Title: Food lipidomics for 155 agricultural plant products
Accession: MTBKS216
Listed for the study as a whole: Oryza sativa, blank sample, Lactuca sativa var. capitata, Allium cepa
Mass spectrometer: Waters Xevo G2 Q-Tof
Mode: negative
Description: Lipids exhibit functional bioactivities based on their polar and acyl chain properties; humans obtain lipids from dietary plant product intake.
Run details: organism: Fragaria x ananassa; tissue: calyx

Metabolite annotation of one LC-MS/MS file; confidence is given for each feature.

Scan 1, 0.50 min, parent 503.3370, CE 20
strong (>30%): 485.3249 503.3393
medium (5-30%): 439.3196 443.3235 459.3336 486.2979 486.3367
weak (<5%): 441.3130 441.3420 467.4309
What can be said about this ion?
The ion is C30H47O6-. (p = 0.94).
Peak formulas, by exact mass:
- 439.3196: C29H43O3- loss of CH2O2 + H2O
- 485.3249: C30H45O5- loss of H2O
- 503.3393: precursor

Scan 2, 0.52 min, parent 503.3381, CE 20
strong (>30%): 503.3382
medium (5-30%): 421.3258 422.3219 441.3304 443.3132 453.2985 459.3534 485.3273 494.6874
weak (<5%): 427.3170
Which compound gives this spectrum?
The ion is C30H47O6-. (p = 0.96).
Peak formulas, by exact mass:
- 443.3132: C28H43O4- loss of C2H4O2
- 453.2985: C29H41O4- loss of CH6O2
- 485.3273: C30H45O5- loss of H2O
- 503.3382: precursor

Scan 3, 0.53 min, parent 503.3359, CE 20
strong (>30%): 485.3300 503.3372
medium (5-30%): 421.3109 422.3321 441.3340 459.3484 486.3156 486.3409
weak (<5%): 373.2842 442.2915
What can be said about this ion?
The ion is C30H47O6-. (p = 0.91).
Peak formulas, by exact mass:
- 421.3109: C29H41O2- loss of CH6O4
- 441.3340: C29H45O3- loss of CH2O3
- 459.3484: C29H47O4- loss of CO2
- 485.3300: C30H45O5- loss of H2O
- 503.3372: precursor

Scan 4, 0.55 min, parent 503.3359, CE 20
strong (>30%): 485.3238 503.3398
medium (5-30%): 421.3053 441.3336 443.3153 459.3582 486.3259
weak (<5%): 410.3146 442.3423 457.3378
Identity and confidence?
The ion is C30H47O6-. (p = 0.99).
Peak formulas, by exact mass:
- 441.3336: C29H45O3- loss of CH2O3
- 443.3153: C28H43O4- loss of C2H4O2
- 485.3238: C30H45O5- loss of H2O
- 503.3398: precursor

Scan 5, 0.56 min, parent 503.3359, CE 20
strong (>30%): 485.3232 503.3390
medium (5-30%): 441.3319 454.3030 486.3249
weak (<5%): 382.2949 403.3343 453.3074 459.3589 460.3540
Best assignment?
The ion is C30H47O6-. (p = 0.95).
Peak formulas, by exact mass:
- 485.3232: C30H45O5- loss of H2O
- 503.3390: precursor

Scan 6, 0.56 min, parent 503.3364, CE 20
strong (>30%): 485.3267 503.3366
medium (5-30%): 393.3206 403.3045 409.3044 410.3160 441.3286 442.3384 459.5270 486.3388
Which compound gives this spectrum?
The ion is C30H47O6-. (p = 0.95).
Peak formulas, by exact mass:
- 403.3045: C22H43O6-
- 485.3267: C30H45O5- loss of H2O
- 503.3366: precursor

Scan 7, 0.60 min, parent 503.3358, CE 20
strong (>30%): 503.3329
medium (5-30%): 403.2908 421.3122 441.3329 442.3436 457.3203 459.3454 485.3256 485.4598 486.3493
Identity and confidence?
The ion is C30H47O6-. (p = 0.92).
Peak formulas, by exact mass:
- 421.3122: C29H41O2- loss of CH6O4
- 441.3329: C29H45O3- loss of CH2O3
- 459.3454: C29H47O4- loss of CO2
- 485.3256: C30H45O5- loss of H2O
- 503.3329: precursor

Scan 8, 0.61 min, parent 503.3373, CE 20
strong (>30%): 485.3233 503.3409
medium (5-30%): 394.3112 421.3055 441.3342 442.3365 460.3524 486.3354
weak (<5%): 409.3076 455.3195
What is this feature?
The ion is C30H47O6-. (p = 0.98).
Peak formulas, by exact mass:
- 409.3076: C28H41O2- loss of C2H6O4
- 441.3342: C29H45O3- loss of CH2O3
- 455.3195: C29H43O4- loss of CH4O2
- 485.3233: C30H45O5- loss of H2O
- 503.3409: precursor

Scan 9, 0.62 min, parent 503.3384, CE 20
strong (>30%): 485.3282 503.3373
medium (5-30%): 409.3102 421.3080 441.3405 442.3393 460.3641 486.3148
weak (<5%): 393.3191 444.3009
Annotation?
The ion is C30H47O6-. (p = 0.99).
Peak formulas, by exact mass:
- 409.3102: C28H41O2- loss of C2H6O4
- 421.3080: C29H41O2- loss of CH6O4
- 441.3405: C29H45O3- loss of CH2O3
- 485.3282: C30H45O5- loss of H2O
- 503.3373: precursor

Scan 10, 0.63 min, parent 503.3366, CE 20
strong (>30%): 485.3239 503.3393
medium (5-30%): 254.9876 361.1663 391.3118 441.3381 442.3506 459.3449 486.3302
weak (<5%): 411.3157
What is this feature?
The ion is C30H47O6-. (p = 0.95).
Peak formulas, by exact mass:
- 361.1663: C20H25O6-
- 441.3381: C29H45O3- loss of CH2O3
- 459.3449: C29H47O4- loss of CO2
- 485.3239: C30H45O5- loss of H2O
- 503.3393: precursor

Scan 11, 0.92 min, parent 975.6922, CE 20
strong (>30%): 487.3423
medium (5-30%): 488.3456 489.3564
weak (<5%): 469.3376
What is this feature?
The ion is C60H95O10-. (p = 0.97).
Peak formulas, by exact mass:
- 469.3376: C23H49O9-
- 487.3423: C30H47O5-
- 489.3564: C30H49O5-

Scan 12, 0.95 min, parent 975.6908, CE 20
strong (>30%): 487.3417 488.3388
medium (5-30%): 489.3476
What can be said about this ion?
The ion is C60H95O10-. (p = 0.97).
Peak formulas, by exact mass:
- 487.3417: C30H47O5-

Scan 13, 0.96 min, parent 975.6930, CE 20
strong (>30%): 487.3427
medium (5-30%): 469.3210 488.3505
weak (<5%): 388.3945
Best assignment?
The ion is C60H95O10-. (p = 0.97).
Peak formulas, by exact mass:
- 487.3427: C30H47O5-

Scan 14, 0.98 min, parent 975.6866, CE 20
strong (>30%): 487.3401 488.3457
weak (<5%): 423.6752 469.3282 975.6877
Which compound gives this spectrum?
The ion is C60H95O10-. (p = 0.97)

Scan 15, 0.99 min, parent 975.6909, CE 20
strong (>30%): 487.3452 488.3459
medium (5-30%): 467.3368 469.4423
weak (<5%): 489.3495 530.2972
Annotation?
The ion is C60H95O10-. (p = 0.97).
Peak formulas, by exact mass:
- 467.3368: C27H47O6-
- 469.4423: C33H57O-
- 487.3452: C30H47O5-

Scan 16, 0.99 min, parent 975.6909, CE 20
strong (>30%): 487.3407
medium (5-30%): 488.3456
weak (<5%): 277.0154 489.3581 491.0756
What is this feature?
The ion is C60H95O10-. (p = 0.97).
Peak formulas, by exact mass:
- 487.3407: C30H47O5-

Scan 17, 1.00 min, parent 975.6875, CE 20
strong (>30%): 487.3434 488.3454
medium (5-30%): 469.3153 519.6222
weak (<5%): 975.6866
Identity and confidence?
The ion is C60H95O10-. (p = 0.97).
Peak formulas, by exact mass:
- 469.3153: C26H45O7-
- 487.3434: C30H47O5-
- 975.6866: precursor

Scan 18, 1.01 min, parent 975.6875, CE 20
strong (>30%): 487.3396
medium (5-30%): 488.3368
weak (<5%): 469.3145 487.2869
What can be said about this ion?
The ion is C60H95O10-. (p = 0.97)

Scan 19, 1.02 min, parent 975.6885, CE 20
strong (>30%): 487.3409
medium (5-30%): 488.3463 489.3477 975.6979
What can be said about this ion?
The ion is C60H95O10-. (p = 0.97).
Peak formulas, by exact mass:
- 487.3409: C30H47O5-
- 975.6979: precursor

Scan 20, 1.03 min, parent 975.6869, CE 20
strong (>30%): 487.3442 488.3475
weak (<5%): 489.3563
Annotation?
The ion is C60H95O10-. (p = 0.97).
Peak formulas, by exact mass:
- 487.3442: C30H47O5-
Ranked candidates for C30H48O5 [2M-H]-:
- euscaphic acid, CC1CCC2(C(=O)O)CCC3(C)C(=CCC4C5(C)CC(O)C(O)C(C)(C)C5CCC43C)C2C1(C)O 0.30
- uncaric acid, CC1CCC2(C(=O)O)CCC3(C)C(=CCC4C5(C)CCC(O)C(C)(C)C5C(O)CC43C)C2C1(C)O 0.06
- other 0.64

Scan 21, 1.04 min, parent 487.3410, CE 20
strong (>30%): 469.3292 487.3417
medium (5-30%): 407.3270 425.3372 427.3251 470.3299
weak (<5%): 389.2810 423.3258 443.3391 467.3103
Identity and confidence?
The ion is C30H47O5-. Likely class: Prenol lipids. (p = 1.00).
Peak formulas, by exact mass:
- 389.2810: C28H37O- loss of C2H10O4
- 423.3258: C29H43O2- loss of CH2O2 + H2O
- 469.3292: C30H45O4- loss of H2O
- 487.3417: precursor

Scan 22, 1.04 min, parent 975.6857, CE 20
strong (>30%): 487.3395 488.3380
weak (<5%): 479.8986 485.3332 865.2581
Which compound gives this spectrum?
The ion is C60H95O10-. (p = 0.97)

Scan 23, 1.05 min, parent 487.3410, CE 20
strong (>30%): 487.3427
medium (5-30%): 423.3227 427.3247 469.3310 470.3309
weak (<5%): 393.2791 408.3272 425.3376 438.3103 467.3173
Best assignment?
The ion is C30H47O5-. Likely class: Prenol lipids. (p = 1.00).
Peak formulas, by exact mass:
- 393.2791: C27H37O2- loss of C3H10O3
- 423.3227: C29H43O2- loss of CH2O2 + H2O
- 427.3247: C28H43O3- loss of C2H4O2
- 469.3310: C30H45O4- loss of H2O
- 487.3427: precursor

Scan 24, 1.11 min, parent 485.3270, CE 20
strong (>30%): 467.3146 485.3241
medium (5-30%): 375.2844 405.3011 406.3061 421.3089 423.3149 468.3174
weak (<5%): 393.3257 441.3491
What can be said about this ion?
The ion is C30H45O5-. (p = 0.93).
Peak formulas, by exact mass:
- 405.3011: C25H41O4- loss of C5H4O
- 421.3089: C29H41O2- loss of CH2O2 + H2O
- 467.3146: C30H43O4- loss of H2O
- 485.3241: precursor

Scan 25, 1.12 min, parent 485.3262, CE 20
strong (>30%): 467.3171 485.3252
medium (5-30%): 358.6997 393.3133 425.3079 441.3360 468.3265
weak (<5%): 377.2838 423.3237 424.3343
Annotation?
The ion is C30H45O5-. (p = 0.98).
Peak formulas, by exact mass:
- 377.2838: C27H37O-
- 393.3133: C28H41O- loss of C2H4O4
- 423.3237: C29H43O2- loss of CH2O3
- 425.3079: C28H41O3- loss of C2H4O2
- 441.3360: C29H45O3- loss of CO2
- 467.3171: C30H43O4- loss of H2O
- 485.3252: precursor

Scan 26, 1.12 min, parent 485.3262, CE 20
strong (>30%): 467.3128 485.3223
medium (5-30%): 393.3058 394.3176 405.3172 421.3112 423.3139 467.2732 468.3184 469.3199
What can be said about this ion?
The ion is C30H45O5-. (p = 0.94).
Peak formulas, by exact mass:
- 405.3172: C29H41O- loss of CH4O4
- 421.3112: C29H41O2- loss of CH2O2 + H2O
- 467.3128: C30H43O4- loss of H2O
- 485.3223: precursor

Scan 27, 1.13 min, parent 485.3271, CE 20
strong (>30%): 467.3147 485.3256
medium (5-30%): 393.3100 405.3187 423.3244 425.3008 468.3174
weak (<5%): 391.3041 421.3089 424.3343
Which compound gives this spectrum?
The ion is C30H45O5-. (p = 0.99).
Peak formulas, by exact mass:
- 405.3187: C29H41O- loss of CH4O4
- 421.3089: C29H41O2- loss of CH2O2 + H2O
- 423.3244: C29H43O2- loss of CH2O3
- 467.3147: C30H43O4- loss of H2O
- 485.3256: precursor

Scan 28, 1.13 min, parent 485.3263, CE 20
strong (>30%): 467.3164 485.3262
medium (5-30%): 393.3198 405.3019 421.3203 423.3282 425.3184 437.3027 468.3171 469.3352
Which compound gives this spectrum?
The ion is C30H45O5-. (p = 0.93).
Peak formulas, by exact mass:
- 405.3019: C25H41O4- loss of C5H4O
- 423.3282: C29H43O2- loss of CH2O3
- 437.3027: C29H41O3- loss of CH4O2
- 467.3164: C30H43O4- loss of H2O
- 485.3262: precursor

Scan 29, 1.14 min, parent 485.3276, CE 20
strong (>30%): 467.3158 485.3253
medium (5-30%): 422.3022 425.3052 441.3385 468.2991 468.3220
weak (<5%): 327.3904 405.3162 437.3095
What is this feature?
The ion is C30H45O5-. (p = 0.94).
Peak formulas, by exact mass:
- 405.3162: C29H41O- loss of CH4O4
- 425.3052: C28H41O3- loss of C2H4O2
- 441.3385: C29H45O3- loss of CO2
- 467.3158: C30H43O4- loss of H2O
- 485.3253: precursor

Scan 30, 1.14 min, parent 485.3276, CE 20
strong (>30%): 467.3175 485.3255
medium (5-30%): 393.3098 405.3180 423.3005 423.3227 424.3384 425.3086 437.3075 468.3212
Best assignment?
The ion is C30H45O5-. Likely class: Prenol lipids. (p = 1.00).
Peak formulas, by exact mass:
- 405.3180: C29H41O- loss of CH4O4
- 423.3227: C29H43O2- loss of CH2O3
- 425.3086: C28H41O3- loss of C2H4O2
- 437.3075: C29H41O3- loss of CH4O2
- 467.3175: C30H43O4- loss of H2O
- 485.3255: precursor

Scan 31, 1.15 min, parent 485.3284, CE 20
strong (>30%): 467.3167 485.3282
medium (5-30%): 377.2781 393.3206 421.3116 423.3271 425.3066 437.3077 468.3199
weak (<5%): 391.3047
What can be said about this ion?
The ion is C30H45O5-. (p = 0.95).
Peak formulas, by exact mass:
- 421.3116: C29H41O2- loss of CH2O2 + H2O
- 423.3271: C29H43O2- loss of CH2O3
- 425.3066: C28H41O3- loss of C2H4O2
- 437.3077: C29H41O3- loss of CH4O2
- 467.3167: C30H43O4- loss of H2O
- 485.3282: precursor

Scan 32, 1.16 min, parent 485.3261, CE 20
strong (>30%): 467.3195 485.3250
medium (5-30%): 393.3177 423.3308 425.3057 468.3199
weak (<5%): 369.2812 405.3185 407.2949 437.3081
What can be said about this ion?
The ion is C30H45O5-. Likely class: Prenol lipids. (p = 1.00).
Peak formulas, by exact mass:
- 369.2812: C25H37O2-
- 393.3177: C28H41O- loss of C2H4O4
- 405.3185: C29H41O- loss of CH4O4
- 407.2949: C28H39O2- loss of C2H6O3
- 425.3057: C28H41O3- loss of C2H4O2
- 437.3081: C29H41O3- loss of CH4O2
- 467.3195: C30H43O4- loss of H2O
- 485.3250: precursor

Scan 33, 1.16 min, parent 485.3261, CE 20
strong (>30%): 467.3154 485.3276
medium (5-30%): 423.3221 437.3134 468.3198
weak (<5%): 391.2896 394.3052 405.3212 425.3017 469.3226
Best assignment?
The ion is C30H45O5-. Likely class: Prenol lipids. (p = 1.00).
Peak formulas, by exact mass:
- 425.3017: C28H41O3- loss of C2H4O2
- 467.3154: C30H43O4- loss of H2O
- 485.3276: precursor

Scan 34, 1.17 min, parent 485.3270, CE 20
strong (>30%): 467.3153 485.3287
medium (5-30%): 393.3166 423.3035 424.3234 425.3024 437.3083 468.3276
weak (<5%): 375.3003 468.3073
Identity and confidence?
The ion is C30H45O5-. (p = 0.99).
Peak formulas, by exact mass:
- 393.3166: C28H41O- loss of C2H4O4
- 425.3024: C28H41O3- loss of C2H4O2
- 437.3083: C29H41O3- loss of CH4O2
- 467.3153: C30H43O4- loss of H2O
- 485.3287: precursor

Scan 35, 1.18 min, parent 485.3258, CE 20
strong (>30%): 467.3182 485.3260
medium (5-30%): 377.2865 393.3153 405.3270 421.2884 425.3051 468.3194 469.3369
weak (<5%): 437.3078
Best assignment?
The ion is C30H45O5-. (p = 0.98).
Peak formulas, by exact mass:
- 377.2865: C27H37O-
- 393.3153: C28H41O- loss of C2H4O4
- 425.3051: C28H41O3- loss of C2H4O2
- 437.3078: C29H41O3- loss of CH4O2
- 467.3182: C30H43O4- loss of H2O
- 485.3260: precursor

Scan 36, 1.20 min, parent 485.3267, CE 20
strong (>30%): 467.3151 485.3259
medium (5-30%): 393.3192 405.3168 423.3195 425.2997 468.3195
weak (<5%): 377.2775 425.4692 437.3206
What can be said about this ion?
The ion is C30H45O5-. (p = 0.96).
Peak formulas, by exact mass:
- 393.3192: C28H41O- loss of C2H4O4
- 405.3168: C29H41O- loss of CH4O4
- 467.3151: C30H43O4- loss of H2O
- 485.3259: precursor

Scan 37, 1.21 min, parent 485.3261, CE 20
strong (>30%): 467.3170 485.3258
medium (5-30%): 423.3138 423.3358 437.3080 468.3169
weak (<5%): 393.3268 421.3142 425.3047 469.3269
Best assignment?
The ion is C30H45O5-. (p = 0.93).
Peak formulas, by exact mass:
- 421.3142: C29H41O2- loss of CH2O2 + H2O
- 425.3047: C28H41O3- loss of C2H4O2
- 437.3080: C29H41O3- loss of CH4O2
- 467.3170: C30H43O4- loss of H2O
- 485.3258: precursor

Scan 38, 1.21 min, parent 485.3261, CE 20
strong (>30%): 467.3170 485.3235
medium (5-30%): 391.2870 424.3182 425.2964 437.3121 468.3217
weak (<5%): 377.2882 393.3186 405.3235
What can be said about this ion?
The ion is C30H45O5-. (p = 0.94).
Peak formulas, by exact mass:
- 391.2870: C24H39O4- loss of C6H6O
- 393.3186: C28H41O- loss of C2H4O4
- 467.3170: C30H43O4- loss of H2O
- 485.3235: precursor
